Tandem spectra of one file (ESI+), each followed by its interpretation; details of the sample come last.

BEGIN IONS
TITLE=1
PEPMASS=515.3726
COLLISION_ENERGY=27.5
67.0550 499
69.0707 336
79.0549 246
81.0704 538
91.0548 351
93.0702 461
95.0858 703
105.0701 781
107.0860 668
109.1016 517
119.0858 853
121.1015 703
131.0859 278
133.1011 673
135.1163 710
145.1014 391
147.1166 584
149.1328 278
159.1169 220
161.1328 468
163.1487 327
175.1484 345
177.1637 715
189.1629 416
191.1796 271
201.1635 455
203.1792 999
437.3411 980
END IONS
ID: Not annotated.

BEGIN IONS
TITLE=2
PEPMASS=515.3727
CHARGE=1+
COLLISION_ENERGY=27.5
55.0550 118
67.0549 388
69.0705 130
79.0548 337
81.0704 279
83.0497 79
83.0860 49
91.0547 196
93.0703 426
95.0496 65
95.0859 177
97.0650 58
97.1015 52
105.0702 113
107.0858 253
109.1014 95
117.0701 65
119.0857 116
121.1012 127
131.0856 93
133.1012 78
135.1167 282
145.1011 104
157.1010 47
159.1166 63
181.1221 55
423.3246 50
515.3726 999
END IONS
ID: The ion is C32H51O5+.
Assigned peaks: 55.0550 C4H7+; 67.0549 C5H7+; 69.0705 C5H9+; 79.0548 C6H7+; 81.0704 C6H9+; 83.0497 C5H7O+; 83.0860 C6H11+; 91.0547 C7H7+; 93.0703 C7H9+; 95.0496 C6H7O+; 95.0859 C7H11+; 97.0650 C6H9O+; 97.1015 C7H13+; 105.0702 C8H9+; 107.0858 C8H11+; 109.1014 C8H13+; 117.0701 C9H9+; 119.0857 C9H11+; 121.1012 C9H13+; 131.0856 C10H11+; 133.1012 C10H13+; 135.1167 C10H15+; 145.1011 C11H13+; 157.1010 C12H13+; 159.1166 C12H15+; 181.1221 C11H17O2+; 515.3726 C32H51O5+ (precursor)

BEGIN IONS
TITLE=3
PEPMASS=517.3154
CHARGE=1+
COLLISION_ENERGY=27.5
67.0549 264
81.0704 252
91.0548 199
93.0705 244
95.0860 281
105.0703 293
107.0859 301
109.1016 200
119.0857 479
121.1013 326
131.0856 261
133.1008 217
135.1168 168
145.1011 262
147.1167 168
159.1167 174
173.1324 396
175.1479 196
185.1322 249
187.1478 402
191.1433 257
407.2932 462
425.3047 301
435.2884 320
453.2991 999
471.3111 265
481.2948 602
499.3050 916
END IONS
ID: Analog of ilexgeninA (CC1CCC2(C(=O)O)CCC3(C)C(=CCC4C5(C)CCC(O)C(C)(C(=O)O)C5CCC43C)C2C1(C)O); mass difference +13.9793, +O -H2. So [M+H]+ of C30H44O7. Treat the relationship as a lead only.
Assigned peaks: 81.0704 C6H9+; 93.0705 C7H9+; 95.0860 C7H11+; 105.0703 C8H9+; 107.0859 C8H11+; 109.1016 C8H13+; 119.0857 C9H11+; 121.1013 C9H13+; 131.0856 C10H11+; 133.1008 C10H13+; 135.1168 C10H15+; 145.1011 C11H13+; 147.1167 C11H15+; 159.1167 C12H15+; 173.1324 C13H17+; 175.1479 C13H19+; 185.1322 C14H17+; 187.1478 C14H19+; 191.1433 C13H19O+; 453.2991 C29H41O4+ loss of CH2O2 + H2O; 481.2948 C30H41O5+ loss of 2 H2O; 499.3050 C30H43O6+ loss of H2O

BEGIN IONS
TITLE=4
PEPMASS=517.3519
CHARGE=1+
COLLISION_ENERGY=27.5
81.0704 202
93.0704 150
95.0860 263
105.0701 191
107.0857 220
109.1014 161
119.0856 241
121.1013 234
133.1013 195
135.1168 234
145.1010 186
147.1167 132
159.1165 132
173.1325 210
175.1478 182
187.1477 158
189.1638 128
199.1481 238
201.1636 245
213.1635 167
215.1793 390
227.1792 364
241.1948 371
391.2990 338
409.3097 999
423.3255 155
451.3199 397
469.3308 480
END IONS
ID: The ion is C31H49O6+.
Assigned peaks: 81.0704 C6H9+; 93.0704 C7H9+; 95.0860 C7H11+; 105.0701 C8H9+; 107.0857 C8H11+; 109.1014 C8H13+; 119.0856 C9H11+; 121.1013 C9H13+; 133.1013 C10H13+; 135.1168 C10H15+; 145.1010 C11H13+; 147.1167 C11H15+; 159.1165 C12H15+; 173.1325 C13H17+; 175.1478 C13H19+; 187.1477 C14H19+; 189.1638 C14H21+; 199.1481 C15H19+; 201.1636 C15H21+; 213.1635 C16H21+; 215.1793 C16H23+; 227.1792 C17H23+; 241.1948 C18H25+; 391.2990 C28H39O+; 409.3097 C28H41O2+; 423.3255 C29H43O2+ loss of C2H6O4; 451.3199 C30H43O3+ loss of CH6O3; 469.3308 C30H45O4+ loss of CH4O2

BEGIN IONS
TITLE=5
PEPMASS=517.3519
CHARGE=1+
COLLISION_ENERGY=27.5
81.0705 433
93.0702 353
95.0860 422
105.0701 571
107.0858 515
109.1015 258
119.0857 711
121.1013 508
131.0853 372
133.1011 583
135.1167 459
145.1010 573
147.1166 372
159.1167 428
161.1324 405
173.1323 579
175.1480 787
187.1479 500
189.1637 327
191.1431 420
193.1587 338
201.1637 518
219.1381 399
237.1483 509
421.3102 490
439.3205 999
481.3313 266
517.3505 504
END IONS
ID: Level 3: related to the [M+H]+ ion of ilexgeninA, CC1CCC2(C(=O)O)CCC3(C)C(=CCC4C5(C)CCC(O)C(C)(C(=O)O)C5CCC43C)C2C1(C)O, with +CH2 (+14.0157 Da). That gives C31H48O6 ([M+H]+). The formula is firmer than the structure.
Assigned peaks: 81.0705 C6H9+; 93.0702 C7H9+; 95.0860 C7H11+; 105.0701 C8H9+; 107.0858 C8H11+; 109.1015 C8H13+; 119.0857 C9H11+; 121.1013 C9H13+; 131.0853 C10H11+; 133.1011 C10H13+; 135.1167 C10H15+; 145.1010 C11H13+; 147.1166 C11H15+; 159.1167 C12H15+; 161.1324 C12H17+; 173.1323 C13H17+; 175.1480 C13H19+; 187.1479 C14H19+; 189.1637 C14H21+; 193.1587 C13H21O+; 201.1637 C15H21+; 219.1381 C14H19O2+; 421.3102 C29H41O2+ loss of C2H8O4; 439.3205 C29H43O3+ loss of C2H6O3; 481.3313 C31H45O4+ loss of 2 H2O; 517.3505 C31H49O6+ (precursor)

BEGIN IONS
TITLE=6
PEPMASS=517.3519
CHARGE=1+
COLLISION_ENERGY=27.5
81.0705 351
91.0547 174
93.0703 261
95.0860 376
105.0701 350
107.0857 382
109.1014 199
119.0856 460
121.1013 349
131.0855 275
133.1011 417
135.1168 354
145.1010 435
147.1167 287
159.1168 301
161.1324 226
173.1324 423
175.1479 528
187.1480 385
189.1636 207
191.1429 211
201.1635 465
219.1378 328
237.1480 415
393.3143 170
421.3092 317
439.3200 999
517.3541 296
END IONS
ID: The ion is C31H49O6+. Class: Prenol lipids.
Assigned peaks: 81.0705 C6H9+; 91.0547 C7H7+; 93.0703 C7H9+; 95.0860 C7H11+; 105.0701 C8H9+; 107.0857 C8H11+; 109.1014 C8H13+; 119.0856 C9H11+; 121.1013 C9H13+; 131.0855 C10H11+; 133.1011 C10H13+; 135.1168 C10H15+; 145.1010 C11H13+; 147.1167 C11H15+; 159.1168 C12H15+; 161.1324 C12H17+; 173.1324 C13H17+; 175.1479 C13H19+; 187.1480 C14H19+; 189.1636 C14H21+; 191.1429 C13H19O+; 201.1635 C15H21+; 219.1378 C14H19O2+; 237.1480 C14H21O3+; 439.3200 C29H43O3+ loss of C2H6O3; 517.3541 C31H49O6+ (precursor)

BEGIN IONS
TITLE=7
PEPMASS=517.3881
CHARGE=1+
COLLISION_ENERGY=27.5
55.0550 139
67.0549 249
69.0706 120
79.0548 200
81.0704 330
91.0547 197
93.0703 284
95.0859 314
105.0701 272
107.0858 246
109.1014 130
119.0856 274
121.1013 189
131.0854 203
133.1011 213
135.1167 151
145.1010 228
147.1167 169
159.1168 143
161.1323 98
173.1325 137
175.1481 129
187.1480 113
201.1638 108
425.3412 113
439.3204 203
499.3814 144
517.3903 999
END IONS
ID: The ion is C32H53O5+.
Assigned peaks: 55.0550 C4H7+; 67.0549 C5H7+; 69.0706 C5H9+; 79.0548 C6H7+; 81.0704 C6H9+; 91.0547 C7H7+; 93.0703 C7H9+; 95.0859 C7H11+; 105.0701 C8H9+; 107.0858 C8H11+; 109.1014 C8H13+; 119.0856 C9H11+; 121.1013 C9H13+; 131.0854 C10H11+; 133.1011 C10H13+; 135.1167 C10H15+; 145.1010 C11H13+; 147.1167 C11H15+; 159.1168 C12H15+; 161.1323 C12H17+; 173.1325 C13H17+; 175.1481 C13H19+; 187.1480 C14H19+; 201.1638 C15H21+; 425.3412 C29H45O2+ loss of C3H8O3; 439.3204 C29H43O3+ loss of C3H10O2; 517.3903 C32H53O5+ (precursor)

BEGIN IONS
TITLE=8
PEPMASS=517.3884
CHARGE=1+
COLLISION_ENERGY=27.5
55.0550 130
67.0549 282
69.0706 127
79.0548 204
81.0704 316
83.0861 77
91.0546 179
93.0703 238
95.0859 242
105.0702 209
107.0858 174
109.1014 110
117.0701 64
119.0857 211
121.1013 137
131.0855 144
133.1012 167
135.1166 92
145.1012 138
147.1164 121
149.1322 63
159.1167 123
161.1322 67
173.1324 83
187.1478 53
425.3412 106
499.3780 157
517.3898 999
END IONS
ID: The ion is C32H53O5+.
Assigned peaks: 55.0550 C4H7+; 67.0549 C5H7+; 69.0706 C5H9+; 79.0548 C6H7+; 81.0704 C6H9+; 83.0861 C6H11+; 91.0546 C7H7+; 93.0703 C7H9+; 95.0859 C7H11+; 105.0702 C8H9+; 107.0858 C8H11+; 109.1014 C8H13+; 117.0701 C9H9+; 119.0857 C9H11+; 121.1013 C9H13+; 131.0855 C10H11+; 133.1012 C10H13+; 135.1166 C10H15+; 145.1012 C11H13+; 147.1164 C11H15+; 149.1322 C11H17+; 159.1167 C12H15+; 161.1322 C12H17+; 173.1324 C13H17+; 187.1478 C14H19+; 425.3412 C29H45O2+ loss of C3H8O3; 499.3780 C32H51O4+ loss of H2O; 517.3898 C32H53O5+ (precursor)

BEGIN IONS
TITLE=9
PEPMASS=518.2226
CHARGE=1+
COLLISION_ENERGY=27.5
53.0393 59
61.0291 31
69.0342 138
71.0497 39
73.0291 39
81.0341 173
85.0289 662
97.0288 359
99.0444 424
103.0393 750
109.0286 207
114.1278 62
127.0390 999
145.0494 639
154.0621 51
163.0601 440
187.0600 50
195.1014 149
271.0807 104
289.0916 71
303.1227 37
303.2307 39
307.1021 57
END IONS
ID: The ion is C23H36NO12+. Class: Saccharolipids.
Assigned peaks: 53.0393 C4H5+; 69.0342 C4H5O+; 81.0341 C5H5O+; 85.0289 C4H5O2+; 97.0288 C5H5O2+; 99.0444 C5H7O2+; 103.0393 C4H7O3+; 109.0286 C6H5O2+; 127.0390 C6H7O3+; 145.0494 C6H9O4+; 163.0601 C6H11O5+; 187.0600 C8H11O5+; 195.1014 C11H15O3+; 271.0807 C12H15O7+; 289.0916 C12H17O8+; 307.1021 C12H19O9+

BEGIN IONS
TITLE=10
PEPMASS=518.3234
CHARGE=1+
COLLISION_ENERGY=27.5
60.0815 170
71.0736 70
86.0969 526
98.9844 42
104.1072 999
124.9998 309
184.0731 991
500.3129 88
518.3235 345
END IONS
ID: Fragments are those of a lysophosphatidylcholine. Mass fits LPC 18:3, C26H48NO7P, as [M+H]+.
Assigned peaks: 60.0815 C3H10N+; 86.0969 C5H12N+; 98.9844 H4O4P+; 104.1072 C5H14NO+; 124.9998 C2H6O4P+; 184.0731 C5H15NO4P+; 500.3129 C26H47NO6P+ loss of H2O; 518.3235 C26H49NO7P+ (precursor)

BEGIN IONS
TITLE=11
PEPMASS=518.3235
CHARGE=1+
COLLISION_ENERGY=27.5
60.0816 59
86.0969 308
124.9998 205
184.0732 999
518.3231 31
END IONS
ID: [M+H]+ of LPC 18:3, C26H48NO7P (rule-based lipid annotation).
Assigned peaks: 60.0816 C3H10N+; 86.0969 C5H12N+; 124.9998 C2H6O4P+; 184.0732 C5H15NO4P+; 518.3231 C26H49NO7P+ (precursor)

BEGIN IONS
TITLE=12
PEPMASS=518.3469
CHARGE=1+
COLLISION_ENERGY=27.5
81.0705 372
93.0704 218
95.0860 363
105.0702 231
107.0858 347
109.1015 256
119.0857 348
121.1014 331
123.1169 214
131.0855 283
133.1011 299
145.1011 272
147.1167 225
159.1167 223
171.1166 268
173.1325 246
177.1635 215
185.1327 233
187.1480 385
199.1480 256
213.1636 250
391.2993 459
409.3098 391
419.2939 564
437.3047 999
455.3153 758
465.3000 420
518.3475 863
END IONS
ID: The ion is C30H48NO6+.
Assigned peaks: 81.0705 C6H9+; 93.0704 C7H9+; 95.0860 C7H11+; 105.0702 C8H9+; 107.0858 C8H11+; 109.1015 C8H13+; 119.0857 C9H11+; 121.1014 C9H13+; 123.1169 C9H15+; 131.0855 C10H11+; 133.1011 C10H13+; 145.1011 C11H13+; 147.1167 C11H15+; 159.1167 C12H15+; 171.1166 C13H15+; 173.1325 C13H17+; 177.1635 C13H21+; 185.1327 C14H17+; 187.1480 C14H19+; 199.1480 C15H19+; 213.1636 C16H21+; 391.2993 C28H39O+; 409.3098 C28H41O2+; 419.2939 C29H39O2+ loss of CH9NO4; 437.3047 C29H41O3+ loss of CH7NO3; 455.3153 C29H43O4+ loss of CH5NO2; 465.3000 C30H41O4+ loss of 2 H2O + NH3; 518.3475 C30H48NO6+ (precursor)

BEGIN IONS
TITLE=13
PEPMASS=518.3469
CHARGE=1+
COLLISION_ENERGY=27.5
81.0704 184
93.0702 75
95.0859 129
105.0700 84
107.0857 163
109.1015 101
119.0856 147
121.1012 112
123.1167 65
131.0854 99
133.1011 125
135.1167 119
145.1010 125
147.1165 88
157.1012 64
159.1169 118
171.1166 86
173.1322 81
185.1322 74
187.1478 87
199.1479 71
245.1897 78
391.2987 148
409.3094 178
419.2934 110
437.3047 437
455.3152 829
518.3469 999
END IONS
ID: Ion C30H48NO6+, likely [M+NH4]+ of C30H44O6; structure open.
Assigned peaks: 81.0704 C6H9+; 93.0702 C7H9+; 95.0859 C7H11+; 105.0700 C8H9+; 107.0857 C8H11+; 109.1015 C8H13+; 119.0856 C9H11+; 121.1012 C9H13+; 123.1167 C9H15+; 131.0854 C10H11+; 133.1011 C10H13+; 135.1167 C10H15+; 145.1010 C11H13+; 147.1165 C11H15+; 157.1012 C12H13+; 159.1169 C12H15+; 171.1166 C13H15+; 173.1322 C13H17+; 185.1322 C14H17+; 187.1478 C14H19+; 199.1479 C15H19+; 245.1897 C17H25O+; 409.3094 C28H41O2+; 437.3047 C29H41O3+ loss of CH7NO3; 455.3152 C29H43O4+ loss of CH5NO2; 518.3469 C30H48NO6+ (precursor)

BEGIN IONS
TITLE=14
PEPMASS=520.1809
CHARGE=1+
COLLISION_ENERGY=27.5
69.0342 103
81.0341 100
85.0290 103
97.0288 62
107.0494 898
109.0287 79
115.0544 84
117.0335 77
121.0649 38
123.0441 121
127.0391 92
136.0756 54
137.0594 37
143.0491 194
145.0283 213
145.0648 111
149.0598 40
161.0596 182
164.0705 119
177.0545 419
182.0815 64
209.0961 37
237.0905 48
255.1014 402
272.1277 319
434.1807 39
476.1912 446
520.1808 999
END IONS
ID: Ion C25H30NO11+, likely [M+H]+ of C25H29NO11; structure open. Class: Isoquinolines and derivatives.
Assigned peaks: 69.0342 C4H5O+; 81.0341 C5H5O+; 85.0290 C4H5O2+; 97.0288 C5H5O2+; 107.0494 C7H7O+; 109.0287 C6H5O2+; 115.0544 C9H7+; 117.0335 C8H5O+; 121.0649 C8H9O+; 123.0441 C7H7O2+; 127.0391 C6H7O3+; 136.0756 C8H10NO+; 137.0594 C8H9O2+; 143.0491 C10H7O+; 145.0283 C9H5O2+; 145.0648 C10H9O+; 149.0598 C9H9O2+; 161.0596 C10H9O2+; 164.0705 C9H10NO2+; 177.0545 C10H9O3+; 182.0815 C9H12NO3+; 209.0961 C15H13O+; 237.0905 C16H13O2+; 255.1014 C16H15O3+; 272.1277 C16H18NO3+; 434.1807 C22H28NO8+ loss of C3H2O3; 476.1912 C24H30NO9+ loss of CO2; 520.1808 C25H30NO11+ (precursor)

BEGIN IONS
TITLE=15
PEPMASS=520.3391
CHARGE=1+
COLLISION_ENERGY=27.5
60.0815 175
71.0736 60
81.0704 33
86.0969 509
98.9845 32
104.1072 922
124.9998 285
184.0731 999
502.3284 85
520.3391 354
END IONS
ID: Fragments are those of a lysophosphatidylcholine. Mass fits LPC 18:2, C26H50NO7P, as [M+H]+.
Assigned peaks: 60.0815 C3H10N+; 86.0969 C5H12N+; 104.1072 C5H14NO+; 124.9998 C2H6O4P+; 184.0731 C5H15NO4P+; 502.3284 C26H49NO6P+ loss of H2O; 520.3391 C26H51NO7P+ (precursor)

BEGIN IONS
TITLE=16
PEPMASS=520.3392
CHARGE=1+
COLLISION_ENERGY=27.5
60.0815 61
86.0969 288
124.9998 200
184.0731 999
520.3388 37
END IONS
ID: Level 3: LPC 18:2 | C26H50NO7P | [M+H]+.
Assigned peaks: 60.0815 C3H10N+; 86.0969 C5H12N+; 124.9998 C2H6O4P+; 184.0731 C5H15NO4P+; 520.3388 C26H51NO7P+ (precursor)

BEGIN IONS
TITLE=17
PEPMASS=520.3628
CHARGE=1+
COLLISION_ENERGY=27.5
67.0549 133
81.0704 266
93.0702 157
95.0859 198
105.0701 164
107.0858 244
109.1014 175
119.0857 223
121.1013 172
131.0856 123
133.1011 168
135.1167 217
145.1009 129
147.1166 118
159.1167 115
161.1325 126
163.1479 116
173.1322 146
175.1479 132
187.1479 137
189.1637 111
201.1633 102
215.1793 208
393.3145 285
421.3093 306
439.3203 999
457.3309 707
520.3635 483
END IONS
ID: The ion is C30H50NO6+.
Assigned peaks: 67.0549 C5H7+; 81.0704 C6H9+; 93.0702 C7H9+; 95.0859 C7H11+; 105.0701 C8H9+; 107.0858 C8H11+; 109.1014 C8H13+; 119.0857 C9H11+; 121.1013 C9H13+; 131.0856 C10H11+; 133.1011 C10H13+; 135.1167 C10H15+; 145.1009 C11H13+; 147.1166 C11H15+; 159.1167 C12H15+; 161.1325 C12H17+; 163.1479 C12H19+; 173.1322 C13H17+; 175.1479 C13H19+; 187.1479 C14H19+; 189.1637 C14H21+; 201.1633 C15H21+; 215.1793 C16H23+; 393.3145 C28H41O+; 421.3093 C29H41O2+ loss of CH9NO4; 439.3203 C29H43O3+ loss of CH7NO3; 457.3309 C29H45O4+ loss of CH5NO2; 520.3635 C30H50NO6+ (precursor)

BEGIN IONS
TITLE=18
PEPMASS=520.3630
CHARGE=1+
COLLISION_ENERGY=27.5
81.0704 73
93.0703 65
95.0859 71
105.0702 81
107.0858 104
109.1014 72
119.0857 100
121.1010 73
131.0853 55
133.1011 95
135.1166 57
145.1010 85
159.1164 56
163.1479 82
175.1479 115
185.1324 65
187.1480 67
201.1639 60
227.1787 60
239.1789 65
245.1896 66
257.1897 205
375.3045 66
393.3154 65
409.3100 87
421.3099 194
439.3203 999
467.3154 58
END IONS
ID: The ion is C30H50NO6+.
Assigned peaks: 81.0704 C6H9+; 93.0703 C7H9+; 95.0859 C7H11+; 105.0702 C8H9+; 107.0858 C8H11+; 109.1014 C8H13+; 119.0857 C9H11+; 121.1010 C9H13+; 131.0853 C10H11+; 133.1011 C10H13+; 135.1166 C10H15+; 145.1010 C11H13+; 159.1164 C12H15+; 163.1479 C12H19+; 175.1479 C13H19+; 185.1324 C14H17+; 187.1480 C14H19+; 201.1639 C15H21+; 239.1789 C18H23+; 245.1896 C17H25O+; 257.1897 C18H25O+; 375.3045 C28H39+; 393.3154 C28H41O+; 409.3100 C28H41O2+; 421.3099 C29H41O2+ loss of CH9NO4; 439.3203 C29H43O3+ loss of CH7NO3; 467.3154 C30H43O4+ loss of 2 H2O + NH3

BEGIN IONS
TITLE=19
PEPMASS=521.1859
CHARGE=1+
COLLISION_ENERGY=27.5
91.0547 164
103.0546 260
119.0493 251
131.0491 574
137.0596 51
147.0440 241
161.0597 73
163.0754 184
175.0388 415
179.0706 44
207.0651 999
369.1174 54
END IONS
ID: Ion C22H33O14+, likely [M+H]+ of C22H32O14; structure open.
Chance of each structure for C22H32O14 [M+H]+: COc1cc(C=CC(=O)OCC2OC(OCC(O)C(O)C(O)CO)C(O)C(O)C2O)cc(OC)c1O (in silico), p=12%; other, p=88%
Assigned peaks: 91.0547 C7H7+; 103.0546 C8H7+; 119.0493 C8H7O+; 131.0491 C9H7O+; 137.0596 C8H9O2+; 147.0440 C9H7O2+; 161.0597 C10H9O2+; 163.0754 C10H11O2+; 175.0388 C10H7O3+; 179.0706 C10H11O3+; 207.0651 C11H11O4+; 369.1174 C17H21O9+

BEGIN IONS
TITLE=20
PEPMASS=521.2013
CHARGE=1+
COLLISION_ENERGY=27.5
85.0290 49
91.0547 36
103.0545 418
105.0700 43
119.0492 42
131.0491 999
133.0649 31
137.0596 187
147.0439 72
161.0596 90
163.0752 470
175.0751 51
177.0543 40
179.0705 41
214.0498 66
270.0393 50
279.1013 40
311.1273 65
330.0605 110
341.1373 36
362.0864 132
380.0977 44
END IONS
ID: The ion is C26H33O11+.
Assigned peaks: 85.0290 C4H5O2+; 103.0545 C8H7+; 105.0700 C8H9+; 119.0492 C8H7O+; 131.0491 C9H7O+; 137.0596 C8H9O2+; 147.0439 C9H7O2+; 161.0596 C10H9O2+; 163.0752 C10H11O2+; 175.0751 C11H11O2+; 177.0543 C10H9O3+; 179.0705 C10H11O3+; 279.1013 C18H15O3+; 311.1273 C19H19O4+

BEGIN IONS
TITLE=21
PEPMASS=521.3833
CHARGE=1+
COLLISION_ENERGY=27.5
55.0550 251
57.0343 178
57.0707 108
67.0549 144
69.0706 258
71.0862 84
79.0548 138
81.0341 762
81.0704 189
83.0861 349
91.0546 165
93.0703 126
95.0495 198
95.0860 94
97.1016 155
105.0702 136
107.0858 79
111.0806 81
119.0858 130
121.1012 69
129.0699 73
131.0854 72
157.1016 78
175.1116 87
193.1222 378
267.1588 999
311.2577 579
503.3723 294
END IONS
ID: Ion C31H53O6+, likely [M+H]+ of C31H52O6; structure open.
Assigned peaks: 55.0550 C4H7+; 57.0343 C3H5O+; 57.0707 C4H9+; 67.0549 C5H7+; 69.0706 C5H9+; 71.0862 C5H11+; 79.0548 C6H7+; 81.0341 C5H5O+; 81.0704 C6H9+; 83.0861 C6H11+; 91.0546 C7H7+; 93.0703 C7H9+; 95.0495 C6H7O+; 95.0860 C7H11+; 97.1016 C7H13+; 105.0702 C8H9+; 107.0858 C8H11+; 111.0806 C7H11O+; 119.0858 C9H11+; 121.1012 C9H13+; 129.0699 C10H9+; 131.0854 C10H11+; 157.1016 C12H13+; 175.1116 C12H15O+; 193.1222 C12H17O2+; 267.1588 C15H23O4+; 311.2577 C19H35O3+; 503.3723 C31H51O5+ loss of H2O

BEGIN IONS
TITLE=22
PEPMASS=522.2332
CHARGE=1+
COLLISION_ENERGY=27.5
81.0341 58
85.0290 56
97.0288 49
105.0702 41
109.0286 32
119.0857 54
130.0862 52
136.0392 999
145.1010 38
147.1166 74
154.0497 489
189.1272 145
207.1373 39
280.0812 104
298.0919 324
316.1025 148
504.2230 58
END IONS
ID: Tentative composition C26H36NO10+.
Assigned peaks: 81.0341 C5H5O+; 85.0290 C4H5O2+; 97.0288 C5H5O2+; 105.0702 C8H9+; 119.0857 C9H11+; 130.0862 C6H12NO2+; 136.0392 C7H6NO2+; 147.1166 C11H15+; 154.0497 C7H8NO3+; 189.1272 C13H17O+; 280.0812 C13H14NO6+; 298.0919 C13H16NO7+; 316.1025 C13H18NO8+; 504.2230 C26H34NO9+ loss of H2O

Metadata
Organism listed for the study: Ziziphus jujuba
MS platform: Q Exactive
Project: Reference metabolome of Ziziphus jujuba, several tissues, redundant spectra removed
